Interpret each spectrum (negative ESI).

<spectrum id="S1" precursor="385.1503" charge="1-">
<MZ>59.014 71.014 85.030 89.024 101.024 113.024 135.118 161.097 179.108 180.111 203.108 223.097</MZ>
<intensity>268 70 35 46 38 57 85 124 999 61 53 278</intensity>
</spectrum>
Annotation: C18H25O9-; most likely C18H26O9 as [M-H]-. No structure assigned. (p = 0.97). CE 27.5.
Peak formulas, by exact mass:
  59.014 C2H3O2-
  71.014 C3H3O2-
  89.024 C3H5O3-
  113.024 C5H5O3-
  135.118 C10H15-
  161.097 C11H13O-
  179.108 C11H15O2-
  203.108 C13H15O2-
  223.097 C12H15O4-

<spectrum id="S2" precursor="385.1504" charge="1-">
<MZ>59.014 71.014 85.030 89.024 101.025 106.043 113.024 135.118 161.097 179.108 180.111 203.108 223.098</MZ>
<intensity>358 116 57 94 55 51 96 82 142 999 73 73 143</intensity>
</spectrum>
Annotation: C18H25O9-; most likely C18H26O9 as [M-H]-. No structure assigned. (p = 0.95). CE 27.5.
Peak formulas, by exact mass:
  59.014 C2H3O2-
  71.014 C3H3O2-
  85.030 C4H5O2-
  89.024 C3H5O3-
  101.025 C4H5O3-
  113.024 C5H5O3-
  135.118 C10H15-
  161.097 C11H13O-
  179.108 C11H15O2-
  203.108 C13H15O2-
  223.098 C12H15O4-

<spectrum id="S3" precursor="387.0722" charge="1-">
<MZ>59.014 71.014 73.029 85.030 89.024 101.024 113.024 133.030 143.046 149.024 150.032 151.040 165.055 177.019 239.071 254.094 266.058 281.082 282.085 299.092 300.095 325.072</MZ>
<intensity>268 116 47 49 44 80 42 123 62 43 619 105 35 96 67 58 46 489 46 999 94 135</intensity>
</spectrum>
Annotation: C19H15O9-; most likely C19H16O9 as [M-H]-. No structure assigned. (p = 0.99). CE 27.5.
Peak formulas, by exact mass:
  59.014 C2H3O2-
  71.014 C3H3O2-
  73.029 C3H5O2-
  85.030 C4H5O2-
  89.024 C3H5O3-
  101.024 C4H5O3-
  113.024 C5H5O3-
  133.030 C8H5O2-
  149.024 C8H5O3-
  150.032 C8H6O3-•
  151.040 C8H7O3-
  177.019 C9H5O4-
  239.071 C15H11O3-
  281.082 C17H13O4-
  299.092 C17H15O5- (C2O4 lost)
  325.072 C18H13O6- (CH2O3 lost)

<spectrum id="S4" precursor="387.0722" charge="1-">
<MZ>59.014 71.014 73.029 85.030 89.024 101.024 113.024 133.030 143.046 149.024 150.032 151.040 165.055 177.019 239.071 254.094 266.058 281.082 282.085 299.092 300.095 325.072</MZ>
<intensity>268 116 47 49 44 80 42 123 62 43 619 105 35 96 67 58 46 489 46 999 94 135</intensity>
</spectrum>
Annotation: C19H15O9-; most likely C19H16O9 as [M-H]-. No structure assigned. (p = 0.99). CE 27.5.
Peak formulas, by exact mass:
  59.014 C2H3O2-
  71.014 C3H3O2-
  73.029 C3H5O2-
  85.030 C4H5O2-
  89.024 C3H5O3-
  101.024 C4H5O3-
  113.024 C5H5O3-
  133.030 C8H5O2-
  149.024 C8H5O3-
  150.032 C8H6O3-•
  151.040 C8H7O3-
  177.019 C9H5O4-
  239.071 C15H11O3-
  281.082 C17H13O4-
  299.092 C17H15O5- (C2O4 lost)
  325.072 C18H13O6- (CH2O3 lost)

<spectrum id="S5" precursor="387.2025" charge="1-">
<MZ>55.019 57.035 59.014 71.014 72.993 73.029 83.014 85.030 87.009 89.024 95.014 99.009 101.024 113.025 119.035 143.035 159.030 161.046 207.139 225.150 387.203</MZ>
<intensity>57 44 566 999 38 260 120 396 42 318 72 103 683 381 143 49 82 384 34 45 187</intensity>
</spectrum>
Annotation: Level 3: related to the [M-H]- ion of a known compound, CC(O)C=CC1C(C)C(OC2OC(CO)C(O)C(O)C2O)C(O)CC1(C)C, with -H2 (-2.0157 Da). 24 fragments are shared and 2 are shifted. So [M-H]- of C19H32O8. CE 27.5.
Peak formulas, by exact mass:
  55.019 C3H3O-
  57.035 C3H5O-
  59.014 C2H3O2-
  71.014 C3H3O2-
  72.993 C2HO3-
  73.029 C3H5O2-
  83.014 C4H3O2-
  85.030 C4H5O2-
  87.009 C3H3O3-
  89.024 C3H5O3-
  95.014 C5H3O2-
  99.009 C4H3O3-
  101.024 C4H5O3-
  113.025 C5H5O3-
  119.035 C4H7O4-
  143.035 C6H7O4-
  159.030 C6H7O5-
  161.046 C6H9O5-
  207.139 C13H19O2-
  225.150 C13H21O3-
  387.203 precursor

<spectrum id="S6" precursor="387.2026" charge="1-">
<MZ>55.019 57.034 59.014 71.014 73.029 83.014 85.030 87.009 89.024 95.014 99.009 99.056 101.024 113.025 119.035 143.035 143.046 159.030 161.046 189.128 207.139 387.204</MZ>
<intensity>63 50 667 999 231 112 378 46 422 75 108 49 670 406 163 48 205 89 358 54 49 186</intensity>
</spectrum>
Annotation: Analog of 2-(6-hydroxy-2,6-dimethylocta-2,7-dienoxy)-6-(hydroxymethyl)oxane-3,4,5-triol (C=CC(C)(O)CCC=C(C)COC1OC(CO)C(O)C(O)C1O); mass difference +56.0262, +C3H4O. (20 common, 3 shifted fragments) That gives C19H32O8 ([M-H]-). The scaffold is a hypothesis. CE 27.5.
Peak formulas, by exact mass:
  55.019 C3H3O-
  57.034 C3H5O-
  59.014 C2H3O2-
  71.014 C3H3O2-
  73.029 C3H5O2-
  83.014 C4H3O2-
  85.030 C4H5O2-
  87.009 C3H3O3-
  89.024 C3H5O3-
  95.014 C5H3O2-
  99.009 C4H3O3-
  101.024 C4H5O3-
  113.025 C5H5O3-
  119.035 C4H7O4-
  143.035 C6H7O4-
  159.030 C6H7O5-
  161.046 C6H9O5-
  207.139 C13H19O2-
  387.204 precursor

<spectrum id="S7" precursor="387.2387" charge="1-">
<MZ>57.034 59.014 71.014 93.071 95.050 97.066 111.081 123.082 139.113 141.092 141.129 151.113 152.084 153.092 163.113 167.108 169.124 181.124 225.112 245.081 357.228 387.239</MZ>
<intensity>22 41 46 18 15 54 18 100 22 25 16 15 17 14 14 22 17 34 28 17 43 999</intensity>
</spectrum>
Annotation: C20H35O7-; most likely C20H36O7 as [M-H]-. No structure assigned. (p = 0.82). CE 27.5.
Peak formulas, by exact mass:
  57.034 C3H5O-
  59.014 C2H3O2-
  71.014 C3H3O2-
  93.071 C7H9-
  95.050 C6H7O-
  97.066 C6H9O-
  111.081 C7H11O-
  123.082 C8H11O-
  139.113 C9H15O-
  141.092 C8H13O2-
  141.129 C9H17O-
  151.113 C10H15O-
  152.084 C9H12O2-•
  153.092 C9H13O2-
  163.113 C11H15O-
  167.108 C10H15O2-
  169.124 C10H17O2-
  181.124 C11H17O2-
  357.228 C19H33O6- (CH2O lost)
  387.239 precursor

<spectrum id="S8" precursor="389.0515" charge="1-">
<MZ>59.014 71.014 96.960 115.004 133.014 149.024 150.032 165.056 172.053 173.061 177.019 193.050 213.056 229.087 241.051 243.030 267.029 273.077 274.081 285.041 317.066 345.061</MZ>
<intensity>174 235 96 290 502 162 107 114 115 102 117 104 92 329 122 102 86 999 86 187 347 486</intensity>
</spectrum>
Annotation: C18H13O10-; most likely C18H14O10 as [M-H]-. No structure assigned. (p = 0.94). CE 27.5.
Peak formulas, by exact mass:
  59.014 C2H3O2-
  71.014 C3H3O2-
  115.004 C4H3O4-
  133.014 C4H5O5-
  149.024 C8H5O3-
  150.032 C8H6O3-•
  172.053 C11H8O2-•
  173.061 C11H9O2-
  177.019 C9H5O4-
  193.050 C10H9O4-
  213.056 C13H9O3-
  241.051 C14H9O4-
  243.030 C13H7O5-
  273.077 C15H13O5-
  285.041 C15H9O6-

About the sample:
Species named by the depositors: Adiantum capillus-veneris
MS platform: Q Exactive
Dataset: Reference metabolome of Adiantum capillus-veneris, several tissues, redundant spectra removed
